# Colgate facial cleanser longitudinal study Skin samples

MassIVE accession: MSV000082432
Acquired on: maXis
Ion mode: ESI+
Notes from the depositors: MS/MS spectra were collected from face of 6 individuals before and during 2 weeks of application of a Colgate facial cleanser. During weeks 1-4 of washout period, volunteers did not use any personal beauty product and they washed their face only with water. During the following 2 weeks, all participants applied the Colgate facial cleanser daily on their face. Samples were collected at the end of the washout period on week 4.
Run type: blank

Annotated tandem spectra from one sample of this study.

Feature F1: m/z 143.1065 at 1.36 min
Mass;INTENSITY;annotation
143.107;1.000;precursor
125.096;0.207;C8H13O+
107.086;0.177;C8H11+
108.088;0.041;
131.975;0.037;
124.086;0.036;
99.043;0.027;C5H7O2+
105.066;0.020;
126.098;0.015;
97.102;0.008;C7H13+
Call: Ion C8H15O2+, likely [M+H]+ of C8H14O2; structure open. Confidence 0.93.
Candidates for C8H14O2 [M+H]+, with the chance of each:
  gamma-Octanolactone, CCCCC1CCC(=O)O1, p=0.29
  2,2,5,5-tetramethyloxolan-3-one, CC1(C)CC(=O)C(C)(C)O1, p=0.04
  none of these, p=0.67

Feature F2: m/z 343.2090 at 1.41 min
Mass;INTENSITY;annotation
183.099;1.000;C8H16NaO3+
163.075;0.149;C10H11O2+
184.103;0.093;
326.022;0.044;
341.204;0.043;
181.085;0.042;C10H13O3+
270.910;0.042;
253.141;0.041;
234.041;0.039;
183.066;0.036;
139.110;0.034;
191.031;0.031;
Call: Ion formula C16H32NaO6+; adduct and structure open. Confidence 0.97.

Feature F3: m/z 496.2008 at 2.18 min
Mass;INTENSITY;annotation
185.081;1.000;C9H13O4+
347.133;0.191;C15H23O9+
317.124;0.185;C14H21O8+
186.080;0.166;
227.093;0.142;C11H15O5+
295.107;0.121;
133.052;0.113;
282.109;0.091;
197.087;0.076;
467.156;0.072;
269.142;0.070;
281.095;0.068;
267.128;0.065;
209.072;0.062;
225.115;0.061;
311.103;0.061;
318.130;0.057;
153.056;0.056;C8H9O3+
217.077;0.054;
465.174;0.052;
269.034;0.049;
283.166;0.049;
454.086;0.049;
323.142;0.048;
183.078;0.047;
266.146;0.047;
401.116;0.047;
309.135;0.046;
Call: Ion C20H34NO13+, likely [M+NH4]+ of C20H30O13; structure open. Confidence 0.93.

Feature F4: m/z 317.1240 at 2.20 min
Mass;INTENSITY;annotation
281.103;1.000;C14H17O6+
209.081;0.654;C11H13O4+
263.091;0.345;C14H15O5+
197.082;0.340;C10H13O4+
227.091;0.315;C11H15O5+
194.057;0.301;
149.061;0.239;
235.107;0.207;
182.057;0.190;
282.109;0.187;
185.080;0.148;C9H13O4+
167.069;0.128;C9H11O3+
251.092;0.121;C13H15O5+
219.107;0.100;
221.081;0.091;C12H13O4+
184.077;0.082;
208.087;0.076;
205.047;0.073;
87.042;0.070;
195.065;0.070;C10H11O4+
253.105;0.067;C13H17O5+
102.092;0.061;
223.097;0.059;C12H15O4+
195.104;0.058;
234.045;0.054;
91.038;0.054;C3H7O3+
169.083;0.052;
263.127;0.052;
Call: Ion C14H21O8+, likely [M+H]+ of C14H20O8; structure open. Confidence 0.94.

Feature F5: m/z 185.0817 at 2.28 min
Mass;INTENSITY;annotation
185.082;1.000;precursor
153.054;0.287;C8H9O3+
154.063;0.188;
125.063;0.129;
170.055;0.081;
126.064;0.029;
139.041;0.023;
95.011;0.020;
98.068;0.016;
180.028;0.011;
181.124;0.010;
154.122;0.009;
Call: Ion formula C9H13O4+; adduct and structure open. Confidence 1.00.

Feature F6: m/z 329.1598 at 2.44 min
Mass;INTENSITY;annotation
107.049;1.000;C7H7O+
149.095;0.656;C10H13O+
173.060;0.399;C11H9O2+
327.085;0.310;
275.130;0.277;
233.078;0.219;
257.121;0.177;
215.106;0.173;C14H15O2+
175.036;0.153;
239.108;0.153;C16H15O2+
233.115;0.125;C14H17O3+
167.036;0.114;
197.093;0.111;
171.080;0.100;C12H11O+
121.070;0.097;
173.101;0.094;
97.029;0.091;C5H5O2+
293.138;0.091;C16H21O5+
187.109;0.089;
165.066;0.085;
185.091;0.085;
213.094;0.081;
251.105;0.079;
108.053;0.075;
157.061;0.072;
313.138;0.072;
205.061;0.067;
97.069;0.067;
Call: Ion C16H25O7+, likely [M+H]+ of C16H24O7; structure open. Confidence 0.94.
Candidates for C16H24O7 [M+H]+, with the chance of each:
  Rhododendrin, CC(CCc1ccc(O)cc1)OC1OC(CO)C(O)C(O)C1O, p=0.38
  CC(O)CCc1ccc(OC2OC(CO)C(O)C(O)C2O)cc1, p=0.05
  none of these, p=0.57

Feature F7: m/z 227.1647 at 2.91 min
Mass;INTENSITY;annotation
227.164;1.000;precursor
209.154;0.953;C13H21O2+
127.111;0.551;C8H15O+
109.101;0.325;C8H13+
169.123;0.215;C10H17O2+
151.112;0.197;C10H15O+
191.140;0.194;
210.156;0.185;
123.079;0.175;C8H11O+
173.134;0.163;
107.086;0.145;C8H11+
99.043;0.116;C5H7O2+
127.078;0.089;
167.141;0.082;
153.089;0.077;
151.071;0.063;
113.060;0.059;C6H9O2+
163.158;0.055;
138.096;0.052;
121.103;0.051;
220.959;0.048;
105.072;0.047;
102.062;0.045;
110.103;0.043;
178.075;0.040;
85.065;0.040;C5H9O+
149.136;0.040;
209.114;0.040;
Call: Ion C13H23O3+, likely [M+H]+ of C13H22O3; structure open. Confidence 0.93.

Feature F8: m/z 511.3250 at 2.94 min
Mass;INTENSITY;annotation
267.156;1.000;
268.160;0.210;
181.050;0.135;C9H9O4+
343.101;0.039;
Call: Ion formula C26H48NaO8+; adduct and structure open. Confidence 0.98.

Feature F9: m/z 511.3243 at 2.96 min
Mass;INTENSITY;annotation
267.157;1.000;
181.049;0.234;C9H9O4+
268.160;0.195;
167.072;0.039;
343.100;0.035;
182.054;0.033;
Call: Ion formula C26H48NaO8+; adduct and structure open. Confidence 0.98.

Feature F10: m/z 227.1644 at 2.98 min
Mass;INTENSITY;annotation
209.154;1.000;C13H21O2+
227.164;0.955;precursor
127.112;0.563;C8H15O+
109.101;0.276;C8H13+
191.140;0.169;
125.097;0.165;C8H13O+
210.158;0.150;
173.133;0.134;C13H17+
123.080;0.131;C8H11O+
151.112;0.129;C10H15O+
149.133;0.085;C11H17+
169.121;0.058;C10H17O2+
139.113;0.056;
133.100;0.054;C10H13+
167.145;0.053;
127.076;0.052;C7H11O2+
135.082;0.045;
99.046;0.040;
152.117;0.040;
119.084;0.035;
Call: Ion formula C13H23O3+; adduct and structure open. Confidence 1.00.

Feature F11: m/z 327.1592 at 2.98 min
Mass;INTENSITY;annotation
327.158;1.000;
137.060;0.649;C8H9O2+
163.074;0.534;C10H11O2+
295.134;0.337;C19H19O3+
296.134;0.218;
325.194;0.183;
133.064;0.179;C9H9O+
164.082;0.137;
103.054;0.135;C8H7+
109.066;0.119;
233.155;0.100;
275.205;0.091;
247.082;0.084;
263.102;0.082;
151.075;0.081;C9H11O2+
281.128;0.070;
293.212;0.070;
301.132;0.070;
325.154;0.068;
283.124;0.067;
311.214;0.066;
161.103;0.065;
275.129;0.064;C16H19O4+
312.143;0.063;
91.052;0.062;
143.112;0.062;
167.049;0.061;C12H7O+
259.082;0.061;
Call: Ion formula C20H23O4+; adduct and structure open. Confidence 1.00.
Candidates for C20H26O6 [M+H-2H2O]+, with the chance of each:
  Secoisolariciresinol, COc1cc(CC(CO)C(CO)Cc2ccc(O)c(OC)c2)ccc1O, p=0.24
  none of these, p=0.76

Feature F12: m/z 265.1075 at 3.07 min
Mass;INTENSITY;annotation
205.087;1.000;C12H13O3+
173.061;0.495;C11H9O2+
190.062;0.321;
217.087;0.257;C13H13O3+
203.070;0.151;C12H11O3+
235.096;0.151;C13H15O4+
265.109;0.144;precursor
223.096;0.095;C12H15O4+
145.065;0.094;C10H9O+
247.098;0.042;
207.139;0.041;
174.064;0.039;
206.089;0.037;
202.062;0.034;
209.121;0.031;
189.131;0.031;
Call: Ion formula C14H17O5+; adduct and structure open. Confidence 1.00.

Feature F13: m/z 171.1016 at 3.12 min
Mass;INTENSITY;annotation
125.096;1.000;C8H13O+
155.107;0.891;
97.102;0.364;C7H13+
119.089;0.353;
135.080;0.252;C9H11O+
107.085;0.164;C8H11+
83.089;0.134;
153.093;0.126;
98.104;0.122;
148.985;0.107;
111.080;0.084;C7H11O+
153.136;0.034;
Call: Ion formula C9H15O3+; adduct and structure open. Confidence 0.95.

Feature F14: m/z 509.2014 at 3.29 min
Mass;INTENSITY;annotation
181.050;1.000;C9H9O4+
343.102;0.282;C15H19O9+
182.049;0.102;
199.059;0.090;C9H11O5+
233.076;0.059;
325.095;0.058;
163.073;0.049;
299.146;0.049;
337.121;0.038;
279.141;0.037;
241.053;0.036;
301.090;0.036;
344.113;0.036;
201.071;0.034;
239.127;0.033;
318.110;0.033;
429.106;0.033;
Call: Ion C25H33O11+, likely [M+H]+ of C25H32O11; structure open. Class: Tannins. Confidence 0.91.

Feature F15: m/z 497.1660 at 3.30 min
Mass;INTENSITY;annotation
151.039;1.000;C8H7O3+
185.080;0.617;C9H13O4+
313.093;0.542;C14H17O8+
169.049;0.417;C8H9O4+
295.080;0.270;C14H15O7+
152.043;0.163;
289.143;0.074;C17H21O4+
297.148;0.069;C19H21O3+
314.097;0.069;
186.085;0.056;
298.152;0.053;
275.089;0.049;C15H15O5+
211.061;0.041;C10H11O5+
287.124;0.038;
191.035;0.037;
280.145;0.036;
170.055;0.035;
233.080;0.033;
Call: Ion C23H29O12+, likely [M+H]+ of C23H28O12; structure open. Class: Tannins. Confidence 0.98.
Candidates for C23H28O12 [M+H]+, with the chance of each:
  COc1cc(C(=O)OCC2OC(Oc3cc(OC)c(OC)c(OC)c3)C(O)C(O)C2O)ccc1O, p=0.44
  none of these, p=0.56

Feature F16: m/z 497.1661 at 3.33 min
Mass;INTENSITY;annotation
151.040;1.000;C8H7O3+
169.050;0.482;C8H9O4+
185.082;0.476;
313.092;0.415;C14H17O8+
295.081;0.142;C14H15O7+
152.041;0.095;
170.051;0.078;
289.137;0.073;
314.100;0.071;
275.085;0.045;
343.087;0.040;
233.080;0.039;
97.030;0.036;
211.056;0.036;
Call: Ion C23H29O12+, likely [M+H]+ of C23H28O12; structure open. Class: Tannins. Confidence 0.94.
Candidates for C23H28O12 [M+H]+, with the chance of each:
  COc1cc(C(=O)OCC2OC(Oc3cc(OC)c(OC)c(OC)c3)C(O)C(O)C2O)ccc1O, p=0.52
  none of these, p=0.48

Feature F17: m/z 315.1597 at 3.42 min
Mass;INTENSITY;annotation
279.139;1.000;C19H19O2+
297.149;0.355;C19H21O3+
211.075;0.264;C14H11O2+
225.091;0.177;C15H13O2+
280.143;0.156;
241.087;0.088;C15H13O3+
149.061;0.084;
298.154;0.056;
237.091;0.042;C16H13O2+
161.099;0.037;
253.126;0.036;
Call: Ion formula C19H23O4+; adduct and structure open. Confidence 1.00.

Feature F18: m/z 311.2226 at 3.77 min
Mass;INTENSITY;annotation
211.170;1.000;C13H23O2+
293.210;0.926;C18H29O3+
311.223;0.727;precursor
169.122;0.336;C10H17O2+
193.160;0.254;C13H21O+
275.202;0.207;C18H27O2+
294.212;0.186;
127.110;0.142;C8H15O+
212.174;0.133;
276.206;0.130;
151.040;0.123;C8H7O3+
169.050;0.121;C8H9O4+
295.192;0.117;C17H27O4+
295.128;0.095;
309.172;0.094;
175.145;0.093;
217.160;0.089;
107.086;0.088;C8H11+
207.140;0.086;
155.107;0.082;C9H15O2+
199.145;0.081;
165.130;0.079;
127.076;0.077;C7H11O2+
177.125;0.070;
163.109;0.069;
173.132;0.063;
105.068;0.062;
113.094;0.062;
Call: Ion formula C18H31O4+; adduct and structure open. Confidence 0.99.

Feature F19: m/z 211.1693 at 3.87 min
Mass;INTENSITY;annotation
175.149;1.000;C13H19+
193.160;0.900;C13H21O+
135.118;0.656;
133.102;0.466;C10H13+
99.042;0.355;
107.086;0.344;C8H11+
149.059;0.328;
211.171;0.211;precursor
141.093;0.196;
122.111;0.154;
137.094;0.132;
94.075;0.130;
137.057;0.130;
194.164;0.129;
153.088;0.113;
195.127;0.113;
93.068;0.111;
97.063;0.111;
119.081;0.111;
123.117;0.111;C9H15+
123.081;0.107;C8H11O+
136.117;0.107;
135.081;0.100;
154.064;0.098;
154.096;0.098;
182.069;0.098;
153.124;0.096;
192.144;0.092;
Call: Ion formula C13H23O2+; adduct and structure open. Confidence 0.97.

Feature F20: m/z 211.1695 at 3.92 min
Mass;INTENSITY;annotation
175.148;1.000;C13H19+
135.117;0.532;C10H15+
193.156;0.352;
211.169;0.305;precursor
99.043;0.274;C5H7O2+
105.033;0.161;
149.058;0.157;
133.103;0.131;
153.128;0.127;C10H17O+
95.084;0.120;
150.061;0.098;
167.074;0.083;
107.088;0.069;
123.120;0.055;
170.134;0.052;
91.050;0.048;
100.047;0.048;
194.162;0.048;
137.095;0.046;C9H13O+
149.134;0.043;
169.093;0.043;
176.149;0.042;
109.106;0.039;
169.162;0.038;
192.099;0.037;
173.131;0.035;
119.083;0.034;
142.994;0.034;
Call: Ion C13H23O2+, likely [M+H]+ of C13H22O2; structure open. Confidence 0.93.

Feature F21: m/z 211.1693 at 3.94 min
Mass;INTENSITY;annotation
175.149;1.000;C13H19+
211.169;0.912;precursor
193.159;0.818;C13H21O+
135.118;0.658;C10H15+
133.102;0.498;C10H13+
99.045;0.393;C5H7O2+
136.121;0.228;
95.083;0.221;
153.125;0.218;
149.058;0.204;
107.084;0.159;C8H11+
109.105;0.132;
119.087;0.108;
165.127;0.108;C11H17O+
91.057;0.104;
110.067;0.102;
195.137;0.089;C12H19O2+
137.056;0.088;
123.113;0.087;
131.087;0.078;
110.033;0.074;
193.124;0.062;
121.096;0.061;
176.143;0.061;
175.107;0.057;
195.123;0.052;
128.076;0.041;
Call: Ion formula C13H23O2+; adduct and structure open. Confidence 0.99.

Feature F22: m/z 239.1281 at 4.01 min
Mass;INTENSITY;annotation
163.076;1.000;C10H11O2+
105.034;0.286;C7H5O+
164.078;0.163;
Call: Ion C13H19O4+, likely [M+H]+ of C13H18O4; structure open. Class: Benzene and substituted derivatives. Confidence 0.99.
Candidates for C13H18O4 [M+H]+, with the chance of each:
  1-(2-hydroxypropoxy)propan-2-yl benzoate, CC(O)COCC(C)OC(=O)c1ccccc1, p=0.30
  3-(3-hydroxypropoxy)propyl benzoate, O=C(OCCCOCCCO)c1ccccc1, p=0.12
  2-(2-hydroxypropoxy)propyl benzoate, CC(O)COC(C)COC(=O)c1ccccc1, p=0.06
  1-(1-hydroxypropan-2-yloxy)propan-2-yl benzoate, CC(CO)OCC(C)OC(=O)c1ccccc1, p=0.06
  2-(1-hydroxypropan-2-yloxy)propyl benzoate, CC(CO)OC(C)COC(=O)c1ccccc1, p=0.03
  none of these, p=0.43
